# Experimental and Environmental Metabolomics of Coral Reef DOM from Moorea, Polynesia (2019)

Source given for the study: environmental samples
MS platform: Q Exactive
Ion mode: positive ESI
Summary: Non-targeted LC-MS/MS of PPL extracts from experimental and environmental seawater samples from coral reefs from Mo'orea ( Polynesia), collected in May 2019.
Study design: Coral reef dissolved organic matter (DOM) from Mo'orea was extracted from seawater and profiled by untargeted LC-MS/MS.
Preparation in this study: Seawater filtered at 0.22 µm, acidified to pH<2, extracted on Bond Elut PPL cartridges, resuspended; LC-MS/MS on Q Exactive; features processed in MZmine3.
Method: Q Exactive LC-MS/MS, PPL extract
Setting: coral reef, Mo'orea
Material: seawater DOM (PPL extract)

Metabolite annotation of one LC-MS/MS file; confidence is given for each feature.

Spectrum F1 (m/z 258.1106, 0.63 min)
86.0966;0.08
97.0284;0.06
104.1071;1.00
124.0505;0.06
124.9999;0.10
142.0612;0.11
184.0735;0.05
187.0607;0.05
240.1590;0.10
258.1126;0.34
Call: Ion formula C8H21NO6P+; adduct and structure open. Confidence 1.00.
Peak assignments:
- 86.0966: C5H12N+
- 97.0284: C5H5O2+
- 104.1071: C5H14NO+
- 124.9999: C2H6O4P+
- 184.0735: C5H15NO4P+ loss of C3H6O2
- 258.1126: C8H21NO6P+ precursor

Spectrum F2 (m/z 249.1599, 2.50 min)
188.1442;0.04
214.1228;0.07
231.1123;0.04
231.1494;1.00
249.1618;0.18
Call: Ion C14H21N2O2+, likely [M+H]+ of C14H20N2O2; structure open. Confidence 0.73.
Peak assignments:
- 214.1228: C14H16NO+ loss of H2O + NH3
- 231.1494: C14H19N2O+ loss of H2O
- 249.1618: C14H21N2O2+ precursor

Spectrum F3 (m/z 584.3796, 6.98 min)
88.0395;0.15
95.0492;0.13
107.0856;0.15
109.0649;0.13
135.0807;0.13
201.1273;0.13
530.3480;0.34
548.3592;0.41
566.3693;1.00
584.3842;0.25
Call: Ion C31H54NO9+, likely [M+H]+ of C31H53NO9; structure open. Confidence 0.71.
Peak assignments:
- 88.0395: C3H6NO2+
- 95.0492: C6H7O+
- 107.0856: C8H11+
- 109.0649: C7H9O+
- 135.0807: C9H11O+
- 201.1273: C14H17O+
- 530.3480: C31H48NO6+ loss of 3 H2O
- 548.3592: C31H50NO7+ loss of 2 H2O
- 566.3693: C31H52NO8+ loss of H2O
- 584.3842: C31H54NO9+ precursor

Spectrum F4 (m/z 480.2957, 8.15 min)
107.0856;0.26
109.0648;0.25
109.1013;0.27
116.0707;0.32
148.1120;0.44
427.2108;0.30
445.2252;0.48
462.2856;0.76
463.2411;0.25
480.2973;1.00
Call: Ion formula C26H42NO7+; adduct and structure open. Confidence 0.96.
Peak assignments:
- 107.0856: C8H11+
- 109.0648: C7H9O+
- 109.1013: C8H13+
- 116.0707: C5H10NO2+
- 148.1120: C10H14N+
- 462.2856: C26H40NO6+ loss of H2O
- 480.2973: C26H42NO7+ precursor

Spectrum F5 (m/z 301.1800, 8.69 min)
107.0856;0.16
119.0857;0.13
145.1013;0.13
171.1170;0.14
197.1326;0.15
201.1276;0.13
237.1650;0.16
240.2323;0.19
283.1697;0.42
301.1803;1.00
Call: Ion formula C19H25O3+; adduct and structure open. Confidence 1.00.
Peak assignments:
- 107.0856: C8H11+
- 119.0857: C9H11+
- 171.1170: C13H15+
- 197.1326: C15H17+
- 201.1276: C14H17O+
- 283.1697: C19H23O2+ loss of H2O
- 301.1803: C19H25O3+ precursor
